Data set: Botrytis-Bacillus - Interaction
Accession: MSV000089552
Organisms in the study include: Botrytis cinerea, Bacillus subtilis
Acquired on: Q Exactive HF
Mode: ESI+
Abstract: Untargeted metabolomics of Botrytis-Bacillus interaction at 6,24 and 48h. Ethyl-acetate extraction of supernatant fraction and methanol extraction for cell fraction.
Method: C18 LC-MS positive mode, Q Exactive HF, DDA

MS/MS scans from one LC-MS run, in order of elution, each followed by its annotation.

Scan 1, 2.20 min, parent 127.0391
major [25-100%] at m/z 81.0341 [C5H5O+ (CH2O2 lost)], 109.0288 [C6H5O2+ (H2O lost)], 127.0392 [precursor].
minor [0-25%] at m/z 53.0393 [C4H5+ (C2H2O3 lost)], 55.0186 [C3H3O+ (C3H4O2 lost)], 57.0342, 71.0499 [C4H7O+ (C2O2 lost)], 99.0444 [C5H7O2+ (CO lost)], 116.9668.
The ion is C6H7O3+.

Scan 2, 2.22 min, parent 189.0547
major [25-100%] at m/z 105.0702 [C8H9+ (C3O3 lost)], 133.0649 [C9H9O+ (C2O2 lost)].
minor [0-25%] at m/z 161.0598 [C10H9O2+ (CO lost)], 189.0542 [precursor].
The ion is C11H9O3+.

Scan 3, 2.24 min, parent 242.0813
major [25-100%] at m/z 196.0758 [C13H10NO+ (CH2O2 lost)], 224.0707 [C14H10NO2+ (H2O lost)].
minor [0-25%] at m/z 100.0395 [C4H6NO2+ (C10H6O lost)], 168.1014, 178.0870, 223.2199, 224.0959, 242.0796 [precursor].
C14H12NO3+; most likely C14H11NO3 as [M+H]+. No structure assigned.
Possible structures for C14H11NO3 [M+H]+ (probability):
  0.48 2-(2-formylanilino)benzoic acid, O=Cc1ccccc1Nc1ccccc1C(=O)O
  0.03 2-(10H-phenoxazin-1-yl)acetic acid, O=C(O)Cc1cccc2c1Nc1ccccc1O2
  0.49 something else

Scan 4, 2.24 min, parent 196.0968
major [25-100%] at m/z 150.0914 [C9H12NO+ (CH2O2 lost)], 178.0864 [C10H12NO2+ (H2O lost)], 196.0955 [precursor].
minor [0-25%] at m/z 57.0343 [C3H5O+ (C7H9NO2 lost)], 59.8893, 94.0655 [C6H8N+ (C4H6O3 lost)], 108.0810 [C7H10N+ (C3H4O3 lost)], 122.0600 [C7H8NO+ (C3H6O2 lost)], 132.9765, 140.0703 [C7H10NO2+ (C3H4O lost)], 146.0314, 150.0544, 154.0858 [C8H12NO2+ (C2H2O lost)], 168.0650 [C8H10NO3+ (C2H4 lost)], 172.9926, 178.0577.
The ion is C10H14NO3+.

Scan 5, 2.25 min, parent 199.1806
major [25-100%] at m/z 74.0970 [C4H12N+ (C7H11NO lost)], 100.0761 [C5H10NO+ (C6H13N lost)].
minor [0-25%] at m/z 55.0549, 72.0448 [C3H6NO+ (C8H17N lost)], 83.0859 [C6H11+ (C5H12N2O lost)], 153.0701, 194.9433, 199.1804 [precursor].
C11H23N2O+; most likely C11H22N2O as [M+H]+. No structure assigned. Likely class: Organic carbonic acids and derivatives.
Possible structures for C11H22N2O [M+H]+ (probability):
  0.20 3-cyclohexyl-1,1-diethylurea, CCN(CC)C(=O)NC1CCCCC1
  0.80 something else

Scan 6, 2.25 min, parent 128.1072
major [25-100%] at m/z 55.0185 [C3H3O+ (C4H11N lost)], 72.0450 [C3H6NO+ (C4H8 lost)], 128.1071 [precursor].
minor [0-25%] at m/z 55.0550, 69.0705 [C5H9+ (C2H5NO lost)], 72.0813 [C4H10N+ (C3H4O lost)], 82.0655, 83.0859, 85.0528, 111.0806.
C7H14NO+; most likely C7H13NO as [M+H]+. No structure assigned. Likely class: Carboxylic acids and derivatives.

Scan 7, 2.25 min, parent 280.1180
major [25-100%] at m/z 91.0546 [C7H7+ (C7H11NO5 lost)], 98.0605 [C5H8NO+ (C9H10O4 lost)], 120.0810 [C8H10N+ (C6H8O5 lost)], 144.0656 [C6H10NO3+ (C8H8O2 lost)].
minor [0-25%] at m/z 87.0444 [C4H7O2+ (C10H11NO3 lost)], 115.0397 [C5H7O3+ (C9H11NO2 lost)], 116.0708 [C5H10NO2+ (C9H8O3 lost)], 162.0758 [C6H12NO4+ (C8H6O lost)], 166.0859 [C9H12NO2+ (C5H6O3 lost)], 198.0916, 216.1019 [C13H14NO2+ (CH2O2 + H2O lost)], 234.1117, 262.1087 [C14H16NO4+ (H2O lost)], 262.1784, 280.1181 [precursor].
C14H18NO5+; most likely C14H17NO5 as [M+H]+. No structure assigned. Likely class: Carboxylic acids and derivatives.
Possible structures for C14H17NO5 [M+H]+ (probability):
  0.17 2-[(2-phenylacetyl)amino]hexanedioic acid, O=C(O)CCCC(NC(=O)Cc1ccccc1)C(=O)O
  0.03 5-[[(1S)-1-carboxy-2-phenylethyl]amino]-5-oxopentanoic acid, O=C(O)CCCC(=O)NC(Cc1ccccc1)C(=O)O
  0.80 something else

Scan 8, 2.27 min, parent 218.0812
major [25-100%] at m/z 179.0578 [C9H9NO3+•], 218.0811 [precursor].
minor [0-25%] at m/z 70.0657 [C4H8N+ (C8H4O3 lost)], 88.0761, 91.0300, 120.0815 [C8H10N+ (C4H2O3 lost)], 121.0845, 130.0651 [C9H8N+ (C3H4O3 lost)], 147.0678 [C9H9NO+•], 148.0759 [C9H10NO+ (C3H2O2 lost)], 163.0618, 172.0760 [C11H10NO+ (CH2O2 lost)], 173.1162, 176.0704 [C10H10NO2+ (C2H2O lost)], 190.0858 [C11H12NO2+ (CO lost)], 194.9441, 200.0692, 200.2000.
The ion is C12H12NO3+.
Possible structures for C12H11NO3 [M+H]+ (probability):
  0.34 1-(2-oxo-3,4-dihydro-1H-quinolin-6-yl)propane-1,2-dione, CC(=O)C(=O)c1ccc2c(c1)CCC(=O)N2
  0.26 1-(1-methyl-2-oxo-3H-indol-5-yl)propane-1,2-dione, CC(=O)C(=O)c1ccc2c(c1)CC(=O)N2C
  0.40 something else

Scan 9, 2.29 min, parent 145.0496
major [25-100%] at m/z 71.0498 [C4H7O+ (C2H2O3 lost)], 99.0445 [C5H7O2+ (CH2O2 lost)].
minor [0-25%] at m/z 53.0393 [C4H5+ (C2H4O4 lost)], 55.0185, 57.0342 [C3H5O+ (C3H4O3 lost)], 81.0339 [C5H5O+ (CH2O2 + H2O lost)], 85.0288 [C4H5O2+ (C2H4O2 lost)], 100.1128, 115.0545, 117.0704, 121.9664, 122.0196, 127.0392 [C6H7O3+ (H2O lost)], 145.0495 [precursor].
The ion is C6H9O4+. May be an in-source fragment.

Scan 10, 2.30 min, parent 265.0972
major [25-100%] at m/z 265.0970 [precursor].
minor [0-25%] at m/z 185.0712 [C11H9N2O+ (C5H4O lost)], 206.0839 [C14H10N2+•], 207.0918 [C14H11N2+ (C2H2O2 lost)], 219.0915 [C15H11N2+ (CH2O2 lost)], 235.0867 [C15H11N2O+ (CH2O lost)], 247.0865 [C16H11N2O+ (H2O lost)], 248.0946.
The ion is C16H13N2O2+.

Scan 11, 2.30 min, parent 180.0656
major [25-100%] at m/z 94.0291 [C5H4NO+ (C4H6O2 lost)], 134.0600 [C8H8NO+ (CH2O2 lost)], 162.0550 [C9H8NO2+ (H2O lost)].
minor [0-25%] at m/z 69.0341, 79.0545, 106.0658 [C7H8N+ (C2H2O3 lost)], 108.0447 [C6H6NO+ (C3H4O2 lost)], 120.0445 [C7H6NO+ (C2H4O2 lost)], 134.0961, 137.9870, 138.0184 [C6H4NO3+ (C3H6 lost)], 138.0632, 138.0913, 144.0441 [C9H6NO+ (2 H2O lost)], 152.0708 [C8H10NO2+ (CO lost)], 162.0909, 180.0636.
C9H10NO3+; most likely C9H9NO3 as [M+H]+. No structure assigned.
Possible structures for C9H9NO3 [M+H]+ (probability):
  0.20 O=C(OCC#CCO)c1ccc[nH]1 (in silico)
  0.80 something else

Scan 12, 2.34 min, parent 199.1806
major [25-100%] at m/z 74.0970 [C4H12N+ (C7H11NO lost)], 100.0761 [C5H10NO+ (C6H13N lost)].
minor [0-25%] at m/z 72.0451 [C3H6NO+ (C8H17N lost)], 83.0863 [C6H11+ (C5H12N2O lost)], 199.1805 [precursor].
C11H23N2O+; most likely C11H22N2O as [M+H]+. No structure assigned. Likely class: Organic carbonic acids and derivatives.
Possible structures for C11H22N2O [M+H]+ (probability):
  0.20 3-cyclohexyl-1,1-diethylurea, CCN(CC)C(=O)NC1CCCCC1
  0.80 something else

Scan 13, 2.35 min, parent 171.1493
major [25-100%] at m/z 72.0450 [C3H6NO+ (C6H13N lost)], 89.0714 [C3H9N2O+ (C6H10 lost)], 171.1492 [precursor].
minor [0-25%] at m/z 55.0550 [C4H7+ (C5H12N2O lost)], 83.0861 [C6H11+ (C3H8N2O lost)], 100.1124 [C6H14N+ (C3H5NO lost)], 148.9771.
C9H19N2O+; most likely C9H18N2O as [M+H]+. No structure assigned.
Possible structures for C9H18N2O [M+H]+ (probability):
  0.28 3-Cyclohexyl-1,1-dimethylurea, CN(C)C(=O)NC1CCCCC1
  0.72 something else

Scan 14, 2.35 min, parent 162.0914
major [25-100%] at m/z 134.0965 [C9H12N+ (CO lost)], 138.9863, 139.9825, 162.0911 [precursor].
minor [0-25%] at m/z 65.0393 [C5H5+ (C5H7NO lost)], 69.0341 [C4H5O+ (C6H7N lost)], 70.0657 [C4H8N+ (C6H4O lost)], 73.0289, 79.9495, 80.9454, 82.9197, 91.0544 [C7H7+ (C3H5NO lost)], 93.0344 [C6H5O+ (C4H7N lost)], 98.0603 [C5H8NO+ (C5H4 lost)], 106.0652 [C7H8N+ (C3H4O lost)], 115.9700, 116.0708, 116.9662, 117.0701 [C9H9+ (CH3NO lost)], 118.0651 [C8H8N+ (C2H4O lost)], 119.0730, 119.1179, 144.0810 [C10H10N+ (H2O lost)].
The ion is C10H12NO+.

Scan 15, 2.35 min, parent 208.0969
major [25-100%] at m/z 121.0650 [C8H9O+ (C3H5NO2 lost)], 134.0965 [C9H12N+ (C2H2O3 lost)], 162.0914 [C10H12NO+ (CH2O2 lost)].
minor [0-25%] at m/z 69.0342 [C4H5O+ (C7H9NO2 lost)], 93.0703 [C7H9+ (C4H5NO3 lost)], 106.0653 [C7H8N+ (C4H6O3 lost)], 108.0445 [C6H6NO+ (C5H8O2 lost)], 117.0700 [C9H9+ (C2H5NO3 lost)], 119.0731, 138.0911, 144.0811 [C10H10N+ (CH2O2 + H2O lost)], 180.1021 [C10H14NO2+ (CO lost)], 190.0864 [C11H12NO2+ (H2O lost)], 208.0964 [precursor].
The ion is C11H14NO3+.
Possible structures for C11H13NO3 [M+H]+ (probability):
  0.15 CC(C)C1C(=O)OCc2ccc(C=O)n21
  0.85 something else

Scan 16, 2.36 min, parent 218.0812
major [25-100%] at m/z 179.0577 [C9H9NO3+•], 218.0812 [precursor].
minor [0-25%] at m/z 70.0659 [C4H8N+ (C8H4O3 lost)], 88.0758, 110.0606 [C6H8NO+ (C6H4O2 lost)], 120.0811 [C8H10N+ (C4H2O3 lost)], 144.0808 [C10H10N+ (C2H2O3 lost)], 147.0680 [C9H9NO+•], 148.0755 [C9H10NO+ (C3H2O2 lost)], 152.0219, 172.0749, 176.0708 [C10H10NO2+ (C2H2O lost)], 176.1065, 190.0864 [C11H12NO2+ (CO lost)], 194.9427, 200.0714 [C12H10NO2+ (H2O lost)].
The ion is C12H12NO3+.

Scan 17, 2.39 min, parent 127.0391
major [25-100%] at m/z 81.0341 [C5H5O+ (CH2O2 lost)], 109.0287 [C6H5O2+ (H2O lost)], 127.0392 [precursor].
minor [0-25%] at m/z 53.0393 [C4H5+ (C2H2O3 lost)], 55.0185 [C3H3O+ (C3H4O2 lost)], 69.0341 [C4H5O+ (C2H2O2 lost)], 71.0498 [C4H7O+ (C2O2 lost)], 79.0545, 81.0704, 85.0653, 99.0444 [C5H7O2+ (CO lost)], 109.0652.
The ion is C6H7O3+.

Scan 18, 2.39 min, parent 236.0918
major [25-100%] at m/z 120.0811 [C8H10N+ (C4H4O4 lost)], 190.0863 [C11H12NO2+ (CH2O2 lost)], 218.0812 [C12H12NO3+ (H2O lost)], 236.0888.
minor [0-25%] at m/z 90.0554 [C3H8NO2+ (C9H6O2 lost)], 91.0549 [C7H7+ (C5H7NO4 lost)], 121.0656 [C8H9O+ (C4H5NO3 lost)], 124.0757 [C7H10NO+ (C5H4O3 lost)], 148.0758 [C9H10NO+ (C3H4O3 lost)], 162.0909 [C10H12NO+ (C2H2O3 lost)], 166.0501 [C8H8NO3+ (C4H6O lost)], 176.0709 [C10H10NO2+ (C2H4O2 lost)], 194.0827, 218.1179.
C12H14NO4+; most likely C12H13NO4 as [M+H]+. No structure assigned.
Possible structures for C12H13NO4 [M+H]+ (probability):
  0.26 2-(2-oxopropanoylamino)-3-phenylpropanoic acid, CC(=O)C(=O)NC(Cc1ccccc1)C(=O)O
  0.74 something else
